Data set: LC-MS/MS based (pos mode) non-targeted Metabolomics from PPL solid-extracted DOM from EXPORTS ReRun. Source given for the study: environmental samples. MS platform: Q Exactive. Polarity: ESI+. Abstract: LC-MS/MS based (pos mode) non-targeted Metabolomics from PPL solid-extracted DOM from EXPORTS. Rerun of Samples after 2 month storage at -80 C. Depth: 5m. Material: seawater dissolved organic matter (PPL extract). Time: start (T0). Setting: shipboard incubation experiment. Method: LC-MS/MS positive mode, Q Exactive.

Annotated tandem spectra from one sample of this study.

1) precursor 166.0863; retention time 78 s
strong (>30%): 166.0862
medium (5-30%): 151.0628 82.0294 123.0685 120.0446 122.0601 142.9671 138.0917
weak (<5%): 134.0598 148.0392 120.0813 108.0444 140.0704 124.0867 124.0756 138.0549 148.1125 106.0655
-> The ion is C9H12NO2+.
Peak assignments: 82.0294 = C4H4NO+ (C5H8O lost); 106.0655 = C7H8N+ (C2H4O2 lost); 108.0444 = C6H6NO+ (C3H6O lost); 120.0446 = C7H6NO+ (C2H6O lost); 120.0813 = C8H10N+ (CH2O2 lost); 122.0601 = C7H8NO+ (C2H4O lost); 123.0685 = C7H9NO+•; 124.0756 = C7H10NO+ (C2H2O lost); 134.0598 = C8H8NO+ (CH4O lost); 138.0549 = C7H8NO2+ (C2H4 lost); 138.0917 = C8H12NO+ (CO lost); 140.0704 = C7H10NO2+ (C2H2 lost); 151.0628 = C8H9NO2+•; 166.0862 = C9H12NO2+ (precursor)

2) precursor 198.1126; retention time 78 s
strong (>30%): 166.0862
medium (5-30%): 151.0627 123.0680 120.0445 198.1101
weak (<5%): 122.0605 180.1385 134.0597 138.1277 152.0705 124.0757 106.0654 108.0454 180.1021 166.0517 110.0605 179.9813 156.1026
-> Ion C10H16NO3+, likely [M+H]+ of C10H15NO3; structure open.
Peak assignments: 120.0445 = C7H6NO+ (C3H10O2 lost); 122.0605 = C7H8NO+ (C3H8O2 lost); 151.0627 = C8H9NO2+•; 166.0862 = C9H12NO2+ (CH4O lost)

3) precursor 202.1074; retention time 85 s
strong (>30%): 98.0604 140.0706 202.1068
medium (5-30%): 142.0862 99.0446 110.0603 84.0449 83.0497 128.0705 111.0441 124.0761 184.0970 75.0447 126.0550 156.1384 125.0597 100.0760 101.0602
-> The ion is C9H16NO4+.
Peak assignments: 75.0447 = C3H7O2+; 83.0497 = C5H7O+; 84.0449 = C4H6NO+; 98.0604 = C5H8NO+; 99.0446 = C5H7O2+; 100.0760 = C5H10NO+; 101.0602 = C5H9O2+; 110.0603 = C6H8NO+ (C3H8O3 lost); 111.0441 = C6H7O2+ (C3H9NO2 lost); 124.0761 = C7H10NO+ (C2H6O3 lost); 125.0597 = C7H9O2+ (C2H7NO2 lost); 126.0550 = C6H8NO2+ (C3H8O2 lost); 128.0705 = C6H10NO2+ (C3H6O2 lost); 140.0706 = C7H10NO2+ (C2H6O2 lost); 142.0862 = C7H12NO2+ (C2H4O2 lost); 184.0970 = C9H14NO3+ (H2O lost); 202.1068 = C9H16NO4+ (precursor)

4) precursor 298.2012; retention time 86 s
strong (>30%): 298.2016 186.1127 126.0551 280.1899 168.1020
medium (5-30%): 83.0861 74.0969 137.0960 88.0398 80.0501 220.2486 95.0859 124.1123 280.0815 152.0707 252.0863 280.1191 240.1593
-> The ion is C16H28NO4+.
Peak assignments: 74.0969 = C4H12N+; 80.0501 = C5H6N+; 83.0861 = C6H11+; 88.0398 = C3H6NO2+; 95.0859 = C7H11+; 124.1123 = C8H14N+; 126.0551 = C6H8NO2+; 137.0960 = C9H13O+; 152.0707 = C8H10NO2+; 168.1020 = C9H14NO2+; 186.1127 = C9H16NO3+; 240.1593 = C13H22NO3+ (C3H6O lost); 298.2016 = C16H28NO4+ (precursor)

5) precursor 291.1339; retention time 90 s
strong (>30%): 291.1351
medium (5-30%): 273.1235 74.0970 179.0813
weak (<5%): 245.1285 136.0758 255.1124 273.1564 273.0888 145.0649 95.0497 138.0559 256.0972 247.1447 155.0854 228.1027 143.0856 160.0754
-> The ion is C15H19N2O4+.
Peak assignments: 74.0970 = C4H12N+; 95.0497 = C6H7O+; 136.0758 = C8H10NO+; 138.0559 = C7H8NO2+; 143.0856 = C11H11+; 145.0649 = C10H9O+; 155.0854 = C12H11+; 160.0754 = C10H10NO+; 179.0813 = C9H11N2O2+; 228.1027 = C14H14NO2+ (CH5NO2 lost); 245.1285 = C14H17N2O2+ (CH2O2 lost); 247.1447 = C14H19N2O2+ (CO2 lost); 256.0972 = C15H14NO3+ (H2O + NH3 lost); 273.1235 = C15H17N2O3+ (H2O lost); 291.1351 = C15H19N2O4+ (precursor)

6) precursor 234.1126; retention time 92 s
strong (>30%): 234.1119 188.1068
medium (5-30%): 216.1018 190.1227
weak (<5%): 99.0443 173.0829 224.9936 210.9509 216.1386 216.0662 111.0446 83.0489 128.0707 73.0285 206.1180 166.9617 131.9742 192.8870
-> The ion is C13H16NO3+.
Peak assignments: 73.0285 = C3H5O2+; 83.0489 = C5H7O+; 99.0443 = C5H7O2+; 111.0446 = C6H7O2+; 128.0707 = C6H10NO2+; 188.1068 = C12H14NO+ (CH2O2 lost); 190.1227 = C12H16NO+ (CO2 lost); 206.1180 = C12H16NO2+ (CO lost); 216.1018 = C13H14NO2+ (H2O lost); 234.1119 = C13H16NO3+ (precursor)

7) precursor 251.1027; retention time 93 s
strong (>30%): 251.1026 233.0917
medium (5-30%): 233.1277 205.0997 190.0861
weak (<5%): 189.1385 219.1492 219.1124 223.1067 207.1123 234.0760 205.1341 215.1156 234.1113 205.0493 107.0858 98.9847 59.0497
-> The ion is C12H15N2O4+.
Peak assignments: 59.0497 = C3H7O+; 107.0858 = C8H11+; 190.0861 = C11H12NO2+ (CH3NO2 lost); 205.0493 = C11H9O4+ (CH6N2 lost); 233.0917 = C12H13N2O3+ (H2O lost); 234.0760 = C12H12NO4+ (NH3 lost); 251.1026 = C12H15N2O4+ (precursor)

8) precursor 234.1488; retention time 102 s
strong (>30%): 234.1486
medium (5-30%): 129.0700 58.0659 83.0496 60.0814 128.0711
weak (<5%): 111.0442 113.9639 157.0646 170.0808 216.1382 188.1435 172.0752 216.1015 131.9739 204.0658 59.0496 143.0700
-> The ion is C14H20NO2+.
Peak assignments: 58.0659 = C3H8N+; 59.0496 = C3H7O+; 60.0814 = C3H10N+; 83.0496 = C5H7O+; 111.0442 = C6H7O2+; 128.0711 = C6H10NO2+; 129.0700 = C10H9+; 157.0646 = C11H9O+ (C3H11NO lost); 172.0752 = C11H10NO+ (C3H10O lost); 188.1435 = C13H18N+ (CH2O2 lost); 216.1382 = C14H18NO+ (H2O lost); 234.1486 = C14H20NO2+ (precursor)

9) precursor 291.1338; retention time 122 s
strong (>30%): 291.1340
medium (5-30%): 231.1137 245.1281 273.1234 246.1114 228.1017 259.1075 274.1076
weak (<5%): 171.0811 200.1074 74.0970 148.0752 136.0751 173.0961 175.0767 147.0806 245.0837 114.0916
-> The ion is C15H19N2O4+.
Peak assignments: 74.0970 = C4H12N+; 114.0916 = C6H12NO+; 136.0751 = C8H10NO+; 147.0806 = C10H11O+; 148.0752 = C9H10NO+; 171.0811 = C12H11O+; 173.0961 = C12H13O+; 175.0767 = C11H11O2+; 200.1074 = C13H14NO+ (C2H5NO3 lost); 228.1017 = C14H14NO2+ (CH5NO2 lost); 231.1137 = C13H15N2O2+ (C2H4O2 lost); 259.1075 = C14H15N2O3+ (CH4O lost); 273.1234 = C15H17N2O3+ (H2O lost); 274.1076 = C15H16NO4+ (NH3 lost); 291.1340 = C15H19N2O4+ (precursor)

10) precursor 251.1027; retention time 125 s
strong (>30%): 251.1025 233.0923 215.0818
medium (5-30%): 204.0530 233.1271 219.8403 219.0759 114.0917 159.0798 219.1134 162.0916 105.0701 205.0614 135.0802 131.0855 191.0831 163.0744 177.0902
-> The ion is C12H15N2O4+.
Peak assignments: 105.0701 = C8H9+; 114.0917 = C6H12NO+; 131.0855 = C10H11+; 135.0802 = C9H11O+; 162.0916 = C10H12NO+ (C2H3NO3 lost); 204.0530 = C10H8N2O3+•; 205.0614 = C10H9N2O3+ (C2H6O lost); 215.0818 = C12H11N2O2+ (2 H2O lost); 233.0923 = C12H13N2O3+ (H2O lost); 251.1025 = C12H15N2O4+ (precursor)

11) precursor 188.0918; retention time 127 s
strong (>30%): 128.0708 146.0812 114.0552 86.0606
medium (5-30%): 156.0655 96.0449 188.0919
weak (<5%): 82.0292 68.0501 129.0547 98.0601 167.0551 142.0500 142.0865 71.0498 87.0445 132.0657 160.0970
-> The ion is C8H14NO4+.
Peak assignments: 68.0501 = C4H6N+; 82.0292 = C4H4NO+; 86.0606 = C4H8NO+; 96.0449 = C5H6NO+ (C3H8O3 lost); 114.0552 = C5H8NO2+ (C3H6O2 lost); 128.0708 = C6H10NO2+ (C2H4O2 lost); 146.0812 = C6H12NO3+ (C2H2O lost); 156.0655 = C7H10NO3+ (CH4O lost); 188.0919 = C8H14NO4+ (precursor)

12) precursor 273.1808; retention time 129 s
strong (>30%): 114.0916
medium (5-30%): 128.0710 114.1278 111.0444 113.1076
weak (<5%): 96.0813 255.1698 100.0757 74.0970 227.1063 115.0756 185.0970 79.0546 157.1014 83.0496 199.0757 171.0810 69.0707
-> Ion C13H25N2O4+, likely [M+H]+ of C13H24N2O4; structure open.
Chance of each structure for C13H24N2O4 [M+H]+: 0.07 NC(=O)CCCCCNC(=O)CCCCCC(=O)O (in silico); 0.05 CC(=O)NCCCCNC(=O)CCCCCC(=O)O (in silico); 0.03 5-(6-acetamidohexanoylamino)pentanoic acid, CC(=O)NCCCCCC(=O)NCCCCC(=O)O; 0.85 none of these
Peak assignments: 96.0813 = C6H10N+; 111.0444 = C6H7O2+; 113.1076 = C6H13N2+; 114.0916 = C6H12NO+; 114.1278 = C7H16N+; 128.0710 = C6H10NO2+

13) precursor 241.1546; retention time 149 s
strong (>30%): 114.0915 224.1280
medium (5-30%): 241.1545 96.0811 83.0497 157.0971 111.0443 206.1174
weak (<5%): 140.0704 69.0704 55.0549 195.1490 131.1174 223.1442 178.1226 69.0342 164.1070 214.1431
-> The ion is C12H21N2O3+.
Peak assignments: 83.0497 = C5H7O+; 96.0811 = C6H10N+; 111.0443 = C6H7O2+; 114.0915 = C6H12NO+; 157.0971 = C7H13N2O2+ (C5H8O lost); 206.1174 = C12H16NO2+ (H2O + NH3 lost); 224.1280 = C12H18NO3+ (NH3 lost); 241.1545 = C12H21N2O3+ (precursor)

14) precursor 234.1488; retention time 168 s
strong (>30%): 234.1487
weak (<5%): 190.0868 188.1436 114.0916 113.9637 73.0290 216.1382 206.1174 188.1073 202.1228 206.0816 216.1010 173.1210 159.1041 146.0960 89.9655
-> The ion is C14H20NO2+.
Peak assignments: 73.0290 = C3H5O2+; 114.0916 = C6H12NO+; 146.0960 = C10H12N+ (C4H8O2 lost); 159.1041 = C11H13N+•; 173.1210 = C12H15N+•; 188.1073 = C12H14NO+ (C2H6O lost); 188.1436 = C13H18N+ (CH2O2 lost); 190.0868 = C11H12NO2+ (C3H8 lost); 202.1228 = C13H16NO+ (CH4O lost); 206.1174 = C12H16NO2+ (C2H4 lost); 216.1382 = C14H18NO+ (H2O lost); 234.1487 = C14H20NO2+ (precursor)

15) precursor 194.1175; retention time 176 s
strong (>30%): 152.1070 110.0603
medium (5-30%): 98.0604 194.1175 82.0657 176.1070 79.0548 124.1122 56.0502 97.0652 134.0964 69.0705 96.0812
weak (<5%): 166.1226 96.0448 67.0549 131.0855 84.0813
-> The ion is C11H16NO2+.
Peak assignments: 56.0502 = C3H6N+; 67.0549 = C5H7+; 69.0705 = C5H9+; 79.0548 = C6H7+; 82.0657 = C5H8N+; 96.0448 = C5H6NO+ (C6H10O lost); 96.0812 = C6H10N+ (C5H6O2 lost); 97.0652 = C6H9O+ (C5H7NO lost); 98.0604 = C5H8NO+ (C6H8O lost); 110.0603 = C6H8NO+ (C5H8O lost); 124.1122 = C8H14N+ (C3H2O2 lost); 134.0964 = C9H12N+ (C2H4O2 lost); 152.1070 = C9H14NO+ (C2H2O lost); 166.1226 = C10H16NO+ (CO lost); 176.1070 = C11H14NO+ (H2O lost); 194.1175 = C11H16NO2+ (precursor)

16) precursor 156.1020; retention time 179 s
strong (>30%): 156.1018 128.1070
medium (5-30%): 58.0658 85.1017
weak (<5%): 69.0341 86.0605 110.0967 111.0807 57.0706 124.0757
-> Ion C8H14NO2+, likely [M+H]+ of C8H13NO2; structure open.
Chance of each structure for C8H13NO2 [M+H]+: 0.12 3,3,4,4-tetramethylpyrrolidine-2,5-dione, CC1(C)C(=O)NC(=O)C1(C)C; 0.03 3-methyl-4-propan-2-ylpyrrolidine-2,5-dione, CC(C)C1C(=O)NC(=O)C1C; 0.85 none of these
Peak assignments: 58.0658 = C3H8N+ (C5H6O2 lost); 69.0341 = C4H5O+ (C4H9NO lost); 85.1017 = C6H13+ (C2HNO2 lost); 86.0605 = C4H8NO+ (C4H6O lost); 110.0967 = C7H12N+ (CH2O2 lost); 111.0807 = C7H11O+ (CH3NO lost); 128.1070 = C7H14NO+ (CO lost); 156.1018 = C8H14NO2+ (precursor)

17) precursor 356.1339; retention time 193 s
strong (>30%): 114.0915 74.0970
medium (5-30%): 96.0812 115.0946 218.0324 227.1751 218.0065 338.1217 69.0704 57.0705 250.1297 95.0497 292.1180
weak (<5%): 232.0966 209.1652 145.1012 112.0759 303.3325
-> Best ion formula, uncertain: C16H22NO8+.
Peak assignments: 57.0705 = C4H9+; 69.0704 = C5H9+; 74.0970 = C4H12N+; 95.0497 = C6H7O+; 96.0812 = C6H10N+; 112.0759 = C6H10NO+; 114.0915 = C6H12NO+; 145.1012 = C11H13+; 232.0966 = C13H14NO3+; 292.1180 = C15H18NO5+ (CH2O2 + H2O lost)

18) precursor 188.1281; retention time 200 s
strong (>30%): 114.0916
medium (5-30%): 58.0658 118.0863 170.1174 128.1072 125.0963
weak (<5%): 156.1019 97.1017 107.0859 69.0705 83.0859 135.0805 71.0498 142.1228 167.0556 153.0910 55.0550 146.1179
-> The ion is C9H18NO3+.
Peak assignments: 58.0658 = C3H8N+; 114.0916 = C6H12NO+ (C3H6O2 lost); 118.0863 = C5H12NO2+ (C4H6O lost); 125.0963 = C8H13O+ (CH5NO2 lost); 128.1072 = C7H14NO+ (C2H4O2 lost); 156.1019 = C8H14NO2+ (CH4O lost); 170.1174 = C9H16NO2+ (H2O lost)

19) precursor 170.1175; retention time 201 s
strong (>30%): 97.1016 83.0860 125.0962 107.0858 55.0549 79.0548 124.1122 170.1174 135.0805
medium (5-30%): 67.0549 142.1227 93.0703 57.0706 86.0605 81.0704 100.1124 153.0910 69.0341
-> Level 3: related to the [M+H-H2O]+ ion of Azelaic acid, O=C(O)CCCCCCCC(=O)O, with +HN -O (-0.9840 Da). That gives C9H16NO2+. The formula is firmer than the structure.
Peak assignments: 55.0549 = C4H7+; 67.0549 = C5H7+; 69.0341 = C4H5O+; 79.0548 = C6H7+ (C3H9NO2 lost); 81.0704 = C6H9+ (C3H7NO2 lost); 83.0860 = C6H11+ (C3H5NO2 lost); 86.0605 = C4H8NO+ (C5H8O lost); 93.0703 = C7H9+ (C2H7NO2 lost); 97.1016 = C7H13+ (C2H3NO2 lost); 100.1124 = C6H14N+ (C3H2O2 lost); 107.0858 = C8H11+ (CH5NO2 lost); 124.1122 = C8H14N+ (CH2O2 lost); 125.0962 = C8H13O+ (CH3NO lost); 135.0805 = C9H11O+ (H2O + NH3 lost); 170.1174 = C9H16NO2+ (precursor)

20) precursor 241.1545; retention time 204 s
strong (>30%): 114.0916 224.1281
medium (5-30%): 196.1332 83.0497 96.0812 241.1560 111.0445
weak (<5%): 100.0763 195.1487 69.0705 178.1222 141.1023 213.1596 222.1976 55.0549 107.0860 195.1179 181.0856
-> The ion is C12H21N2O3+.
Chance of each structure for C12H20N2O3 [M+H]+: 0.13 O=C1CCCCC(=O)NC(=O)CCCCCN1 (in silico); 0.87 none of these
Peak assignments: 69.0705 = C5H9+; 83.0497 = C5H7O+; 96.0812 = C6H10N+; 100.0763 = C5H10NO+; 111.0445 = C6H7O2+; 114.0916 = C6H12NO+; 196.1332 = C11H18NO2+ (CH3NO lost); 224.1281 = C12H18NO3+ (NH3 lost); 241.1560 = C12H21N2O3+ (precursor)

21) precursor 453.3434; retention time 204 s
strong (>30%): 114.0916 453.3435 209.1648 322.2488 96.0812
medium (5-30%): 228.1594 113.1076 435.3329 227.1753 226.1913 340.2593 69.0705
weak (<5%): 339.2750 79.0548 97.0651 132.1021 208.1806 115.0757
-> The ion is C24H45N4O4+. Class: Lactams.
Peak assignments: 69.0705 = C5H9+; 96.0812 = C6H10N+; 113.1076 = C6H13N2+; 114.0916 = C6H12NO+; 209.1648 = C12H21N2O+; 226.1913 = C12H24N3O+; 227.1753 = C12H23N2O2+; 228.1594 = C12H22NO3+; 322.2488 = C18H32N3O2+; 340.2593 = C18H34N3O3+; 435.3329 = C24H43N4O3+ (H2O lost); 453.3435 = C24H45N4O4+ (precursor)

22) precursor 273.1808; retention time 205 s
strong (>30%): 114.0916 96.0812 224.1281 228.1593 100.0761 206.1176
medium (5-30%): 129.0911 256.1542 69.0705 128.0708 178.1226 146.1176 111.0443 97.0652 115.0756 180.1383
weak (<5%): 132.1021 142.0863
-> The ion is C13H25N2O4+. Class: Fatty Acyls.
Peak assignments: 69.0705 = C5H9+; 96.0812 = C6H10N+; 97.0652 = C6H9O+; 100.0761 = C5H10NO+; 111.0443 = C6H7O2+; 114.0916 = C6H12NO+; 115.0756 = C6H11O2+; 128.0708 = C6H10NO2+; 129.0911 = C7H13O2+; 132.1021 = C6H14NO2+; 146.1176 = C7H16NO2+; 178.1226 = C11H16NO+ (C2H9NO3 lost); 180.1383 = C11H18NO+ (C2H7NO3 lost); 206.1176 = C12H16NO2+ (CH9NO2 lost); 224.1281 = C12H18NO3+ (CH7NO lost); 228.1593 = C12H22NO3+ (CH3NO lost); 256.1542 = C13H22NO4+ (NH3 lost)

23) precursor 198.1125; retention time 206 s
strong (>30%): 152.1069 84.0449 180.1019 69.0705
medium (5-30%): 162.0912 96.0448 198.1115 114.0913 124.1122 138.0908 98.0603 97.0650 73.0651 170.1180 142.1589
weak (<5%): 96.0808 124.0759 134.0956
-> The ion is C10H16NO3+.
Peak assignments: 69.0705 = C5H9+; 73.0651 = C4H9O+; 84.0449 = C4H6NO+; 96.0448 = C5H6NO+; 96.0808 = C6H10N+; 97.0650 = C6H9O+; 98.0603 = C5H8NO+; 114.0913 = C6H12NO+ (C4H4O2 lost); 124.0759 = C7H10NO+ (C3H6O2 lost); 124.1122 = C8H14N+ (C2H2O3 lost); 138.0908 = C8H12NO+ (C2H4O2 lost); 152.1069 = C9H14NO+ (CH2O2 lost); 162.0912 = C10H12NO+ (2 H2O lost); 170.1180 = C9H16NO2+ (CO lost); 180.1019 = C10H14NO2+ (H2O lost); 198.1115 = C10H16NO3+ (precursor)

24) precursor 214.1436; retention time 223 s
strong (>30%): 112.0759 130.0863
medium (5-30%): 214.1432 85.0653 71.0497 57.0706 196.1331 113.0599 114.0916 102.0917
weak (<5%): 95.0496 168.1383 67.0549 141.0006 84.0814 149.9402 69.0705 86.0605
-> The ion is C11H20NO3+.
Peak assignments: 57.0706 = C4H9+; 71.0497 = C4H7O+; 85.0653 = C5H9O+; 95.0496 = C6H7O+; 102.0917 = C5H12NO+; 112.0759 = C6H10NO+; 113.0599 = C6H9O2+; 114.0916 = C6H12NO+; 130.0863 = C6H12NO2+ (C5H8O lost); 196.1331 = C11H18NO2+ (H2O lost); 214.1432 = C11H20NO3+ (precursor)

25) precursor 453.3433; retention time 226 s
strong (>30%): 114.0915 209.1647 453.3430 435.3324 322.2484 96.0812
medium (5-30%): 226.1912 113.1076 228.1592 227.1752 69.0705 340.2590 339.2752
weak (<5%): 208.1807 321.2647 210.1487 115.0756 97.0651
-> The ion is C24H45N4O4+. Class: Lactams.
Peak assignments: 69.0705 = C5H9+; 96.0812 = C6H10N+; 113.1076 = C6H13N2+; 114.0915 = C6H12NO+; 208.1807 = C12H22N3+; 209.1647 = C12H21N2O+; 226.1912 = C12H24N3O+; 227.1752 = C12H23N2O2+; 228.1592 = C12H22NO3+; 453.3430 = C24H45N4O4+ (precursor)

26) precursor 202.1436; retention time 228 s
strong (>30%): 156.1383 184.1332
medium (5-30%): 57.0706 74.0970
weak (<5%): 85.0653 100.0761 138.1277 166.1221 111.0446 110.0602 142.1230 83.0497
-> Ion C10H20NO3+, likely [M+H]+ of C10H19NO3; structure open. Class: Carboxylic acids and derivatives.
Peak assignments: 57.0706 = C4H9+; 74.0970 = C4H12N+; 85.0653 = C5H9O+; 100.0761 = C5H10NO+; 156.1383 = C9H18NO+ (CH2O2 lost); 184.1332 = C10H18NO2+ (H2O lost)

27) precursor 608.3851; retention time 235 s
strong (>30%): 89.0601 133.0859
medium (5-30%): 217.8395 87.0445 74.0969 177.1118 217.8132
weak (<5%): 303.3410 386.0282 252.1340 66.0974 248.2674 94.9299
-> C26H54O14, seen as [M+NH4]+; assigned to HO-PEG13-OH, OCCOCCOCCOCCOCCOCCOCCOCCOCCOCCOCCOCCOCCO. Class: Organooxygen compounds.
Chance of each structure for C26H54O14 [M+NH4]+: 0.94 HO-PEG13-OH, OCCOCCOCCOCCOCCOCCOCCOCCOCCOCCOCCOCCOCCO; 0.06 none of these
Peak assignments: 87.0445 = C4H7O2+; 89.0601 = C4H9O2+ from *CCOCCO; 133.0859 = C6H13O3+ from *CCOCCOCCO; 177.1118 = C8H17O4+ from *CCOCCOCCOCCO

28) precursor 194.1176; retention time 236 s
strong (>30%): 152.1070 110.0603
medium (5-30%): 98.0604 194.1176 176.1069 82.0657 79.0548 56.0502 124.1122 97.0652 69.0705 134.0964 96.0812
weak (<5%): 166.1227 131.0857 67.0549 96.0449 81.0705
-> The ion is C11H16NO2+.
Peak assignments: 56.0502 = C3H6N+; 67.0549 = C5H7+; 69.0705 = C5H9+; 79.0548 = C6H7+; 82.0657 = C5H8N+; 96.0812 = C6H10N+ (C5H6O2 lost); 97.0652 = C6H9O+ (C5H7NO lost); 98.0604 = C5H8NO+ (C6H8O lost); 110.0603 = C6H8NO+ (C5H8O lost); 124.1122 = C8H14N+ (C3H2O2 lost); 131.0857 = C10H11+ (CH5NO2 lost); 134.0964 = C9H12N+ (C2H4O2 lost); 152.1070 = C9H14NO+ (C2H2O lost); 166.1227 = C10H16NO+ (CO lost); 176.1069 = C11H14NO+ (H2O lost); 194.1176 = C11H16NO2+ (precursor)

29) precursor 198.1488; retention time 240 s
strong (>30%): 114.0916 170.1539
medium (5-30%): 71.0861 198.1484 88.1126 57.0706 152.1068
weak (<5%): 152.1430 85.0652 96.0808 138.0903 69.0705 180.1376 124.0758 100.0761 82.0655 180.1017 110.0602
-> The ion is C11H20NO2+.
Peak assignments: 57.0706 = C4H9+; 71.0861 = C5H11+; 88.1126 = C5H14N+; 114.0916 = C6H12NO+ (C5H8O lost); 152.1068 = C9H14NO+ (C2H6O lost); 152.1430 = C10H18N+ (CH2O2 lost); 170.1539 = C10H20NO+ (CO lost); 198.1484 = C11H20NO2+ (precursor)
